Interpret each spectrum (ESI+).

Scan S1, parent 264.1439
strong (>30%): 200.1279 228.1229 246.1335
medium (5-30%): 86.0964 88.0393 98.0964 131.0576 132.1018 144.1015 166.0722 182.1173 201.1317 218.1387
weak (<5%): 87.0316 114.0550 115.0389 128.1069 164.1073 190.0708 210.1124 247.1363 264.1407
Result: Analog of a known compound (CC(C)(C)C(N)C(=O)OCC(=O)C(O)C(O)C(O)CO); mass difference -30.0106, -CH2O. Likely C11H21NO6, observed as [M+H]+. The link is tentative. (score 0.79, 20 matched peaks). RT = 24 s.
Peak formulas, by exact mass: 86.0964 = C5H12N+ | 98.0964 = C6H12N+ | 128.1069 = C7H14NO+ | 132.1018 = C6H14NO2+ | 144.1015 = C7H14NO2+ | 164.1073 = C10H14NO+ | 182.1173 = C10H16NO2+ | 200.1279 = C10H18NO3+ | 210.1124 = C11H16NO3+ | 218.1387 = C10H20NO4+ | 228.1229 = C11H18NO4+ | 246.1335 = C11H20NO5+

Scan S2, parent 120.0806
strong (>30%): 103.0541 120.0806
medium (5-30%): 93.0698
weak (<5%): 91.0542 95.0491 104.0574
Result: The ion is C8H10N+. RT = 29 s.
Peak formulas, by exact mass: 91.0542 = C7H7+ | 93.0698 = C7H9+ | 103.0541 = C8H7+ | 120.0806 = C8H10N+ precursor

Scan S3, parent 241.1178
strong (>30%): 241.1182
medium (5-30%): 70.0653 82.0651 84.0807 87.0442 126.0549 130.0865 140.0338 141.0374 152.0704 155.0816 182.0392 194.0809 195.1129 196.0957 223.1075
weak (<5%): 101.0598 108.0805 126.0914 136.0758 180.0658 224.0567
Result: Tentative composition C11H17N2O4+. RT = 26 s.
Peak formulas, by exact mass: 70.0653 = C4H8N+ | 82.0651 = C5H8N+ | 84.0807 = C5H10N+ | 87.0442 = C4H7O2+ | 101.0598 = C5H9O2+ | 108.0805 = C7H10N+ | 126.0549 = C6H8NO2+ | 126.0914 = C7H12NO+ | 130.0865 = C6H12NO2+ | 136.0758 = C8H10NO+ | 140.0338 = C6H6NO3+ | 152.0704 = C8H10NO2+ | 155.0816 = C7H11N2O2+ | 180.0658 = C9H10NO3+ | 194.0809 = C10H12NO3+ | 195.1129 = C10H15N2O2+ | 223.1075 = C11H15N2O3+ | 241.1182 = C11H17N2O4+ precursor

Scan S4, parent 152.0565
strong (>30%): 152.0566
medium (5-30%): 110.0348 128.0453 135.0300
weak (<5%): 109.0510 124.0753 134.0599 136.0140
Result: The ion is C5H6N5O+. Class: Imidazopyrimidines. RT = 24 s.
Peak formulas, by exact mass: 109.0510 = C4H5N4+ | 110.0348 = C4H4N3O+ | 135.0300 = C5H3N4O+ | 152.0566 = C5H6N5O+ precursor

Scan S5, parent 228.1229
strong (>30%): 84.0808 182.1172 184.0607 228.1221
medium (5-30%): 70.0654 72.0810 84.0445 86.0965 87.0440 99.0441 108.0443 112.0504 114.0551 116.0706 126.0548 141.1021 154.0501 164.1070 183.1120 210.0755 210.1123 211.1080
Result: The ion is C11H18NO4+. RT = 24 s.
Peak formulas, by exact mass: 70.0654 = C4H8N+ | 72.0810 = C4H10N+ | 84.0445 = C4H6NO+ | 84.0808 = C5H10N+ | 86.0965 = C5H12N+ | 87.0440 = C4H7O2+ | 99.0441 = C5H7O2+ | 108.0443 = C6H6NO+ | 114.0551 = C5H8NO2+ | 116.0706 = C5H10NO2+ | 126.0548 = C6H8NO2+ | 154.0501 = C7H8NO3+ | 164.1070 = C10H14NO+ | 182.1172 = C10H16NO2+ | 184.0607 = C8H10NO4+ | 210.1123 = C11H16NO3+ | 228.1221 = C11H18NO4+ precursor

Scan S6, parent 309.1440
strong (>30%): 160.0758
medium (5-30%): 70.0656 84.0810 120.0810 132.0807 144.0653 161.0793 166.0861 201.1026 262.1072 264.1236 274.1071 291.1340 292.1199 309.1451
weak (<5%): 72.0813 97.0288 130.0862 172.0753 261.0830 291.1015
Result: Ion C15H21N2O5+, likely [M+H]+ of C15H20N2O5; structure open. RT = 28 s.
Peak formulas, by exact mass: 70.0656 = C4H8N+ | 84.0810 = C5H10N+ | 120.0810 = C8H10N+ | 132.0807 = C9H10N+ | 144.0653 = C6H10NO3+ | 160.0758 = C10H10NO+ | 166.0861 = C9H12NO2+ | 172.0753 = C11H10NO+ | 201.1026 = C12H13N2O+ | 262.1072 = C14H16NO4+ | 264.1236 = C14H18NO4+ | 274.1071 = C15H16NO4+ | 291.1340 = C15H19N2O4+ | 309.1451 = C15H21N2O5+ precursor

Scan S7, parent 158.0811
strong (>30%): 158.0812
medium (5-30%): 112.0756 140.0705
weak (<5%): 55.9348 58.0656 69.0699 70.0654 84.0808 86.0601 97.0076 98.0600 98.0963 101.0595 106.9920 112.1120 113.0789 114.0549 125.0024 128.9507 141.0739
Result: Ion C7H12NO3+, likely [M+H]+ of C7H11NO3; structure open. RT = 29 s.
Peak formulas, by exact mass: 58.0656 = C3H8N+ | 70.0654 = C4H8N+ | 84.0808 = C5H10N+ | 86.0601 = C4H8NO+ | 98.0600 = C5H8NO+ | 101.0595 = C5H9O2+ | 112.0756 = C6H10NO+ | 114.0549 = C5H8NO2+ | 140.0705 = C7H10NO2+ | 158.0812 = C7H12NO3+ precursor

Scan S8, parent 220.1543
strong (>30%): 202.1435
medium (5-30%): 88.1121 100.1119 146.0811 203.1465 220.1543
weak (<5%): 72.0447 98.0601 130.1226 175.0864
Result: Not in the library, but it fragments like a known compound (CCCC(C)NC(C=O)C(O)C(O)C(O)CO) offset by -30.0106 = -CH2O. That gives C10H21NO4 ([M+H]+). The formula is firmer than the structure. RT = 29 s.
Peak formulas, by exact mass: 72.0447 = C3H6NO+ | 98.0601 = C5H8NO+ | 100.1119 = C6H14N+ | 130.1226 = C7H16NO+ | 202.1435 = C10H20NO3+ | 220.1543 = C10H22NO4+ precursor

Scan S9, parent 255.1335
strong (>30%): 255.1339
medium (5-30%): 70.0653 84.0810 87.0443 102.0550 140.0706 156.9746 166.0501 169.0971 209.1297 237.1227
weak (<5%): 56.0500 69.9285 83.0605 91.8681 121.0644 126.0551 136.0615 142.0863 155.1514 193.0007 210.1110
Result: Tentative composition C12H19N2O4+. RT = 27 s.
Peak formulas, by exact mass: 56.0500 = C3H6N+ | 70.0653 = C4H8N+ | 83.0605 = C4H7N2+ | 84.0810 = C5H10N+ | 87.0443 = C4H7O2+ | 102.0550 = C4H8NO2+ | 121.0644 = C8H9O+ | 126.0551 = C6H8NO2+ | 140.0706 = C7H10NO2+ | 142.0863 = C7H12NO2+ | 166.0501 = C8H8NO3+ | 169.0971 = C8H13N2O2+ | 237.1227 = C12H17N2O3+ | 255.1339 = C12H19N2O4+ precursor

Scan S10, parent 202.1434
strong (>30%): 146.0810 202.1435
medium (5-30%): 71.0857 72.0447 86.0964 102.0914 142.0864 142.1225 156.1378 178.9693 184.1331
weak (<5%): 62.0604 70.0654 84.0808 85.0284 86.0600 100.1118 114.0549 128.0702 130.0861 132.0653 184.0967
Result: The ion is C10H20NO3+. RT = 29 s.
Peak formulas, by exact mass: 62.0604 = C2H8NO+ | 70.0654 = C4H8N+ | 71.0857 = C5H11+ | 72.0447 = C3H6NO+ | 84.0808 = C5H10N+ | 85.0284 = C4H5O2+ | 86.0600 = C4H8NO+ | 86.0964 = C5H12N+ | 100.1118 = C6H14N+ | 102.0914 = C5H12NO+ | 114.0549 = C5H8NO2+ | 128.0702 = C6H10NO2+ | 130.0861 = C6H12NO2+ | 132.0653 = C5H10NO3+ | 142.0864 = C7H12NO2+ | 142.1225 = C8H16NO+ | 146.0810 = C6H12NO3+ | 156.1378 = C9H18NO+ | 184.1331 = C10H18NO2+ | 202.1435 = C10H20NO3+ precursor

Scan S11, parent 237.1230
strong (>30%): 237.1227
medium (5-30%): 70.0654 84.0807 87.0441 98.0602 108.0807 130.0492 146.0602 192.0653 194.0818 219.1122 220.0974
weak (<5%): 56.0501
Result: The ion is C12H17N2O3+. RT = 28 s.
Peak formulas, by exact mass: 56.0501 = C3H6N+ | 70.0654 = C4H8N+ | 84.0807 = C5H10N+ | 87.0441 = C4H7O2+ | 98.0602 = C5H8NO+ | 108.0807 = C7H10N+ | 130.0492 = C5H8NO3+ | 146.0602 = C9H8NO+ | 192.0653 = C10H10NO3+ | 194.0818 = C10H12NO3+ | 219.1122 = C12H15N2O2+ | 220.0974 = C12H14NO3+ | 237.1227 = C12H17N2O3+ precursor

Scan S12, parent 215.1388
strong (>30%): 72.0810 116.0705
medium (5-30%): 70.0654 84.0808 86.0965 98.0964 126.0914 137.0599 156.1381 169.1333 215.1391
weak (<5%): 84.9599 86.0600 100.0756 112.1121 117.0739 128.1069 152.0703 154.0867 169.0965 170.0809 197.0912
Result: Tentative: Valylproline (C10H18N2O3, [M+H]+), CC(C)C(N)C(=O)N1CCCC1C(=O)O, or a close isomer. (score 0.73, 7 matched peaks). RT = 25 s.
Peak formulas, by exact mass: 70.0654 = C4H8N+ | 72.0810 = C4H10N+ | 84.0808 = C5H10N+ | 86.0965 = C5H12N+ | 116.0705 = C5H10NO2+ | 152.0703 = C8H10NO2+ | 170.0809 = C8H12NO3+ | 215.1391 = C10H19N2O3+ precursor

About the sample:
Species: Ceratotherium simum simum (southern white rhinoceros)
Mass spectrometer: Q Exactive
Extract: methanol-water (1:1)
Method: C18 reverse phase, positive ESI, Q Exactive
Sex: female
Setting: zoo
Latitude and longitude as deposited: 32.88 N, 117.23 W
Material: feces
Health: healthy
Data set: SD Zoo - Rhino fecal samples 2019
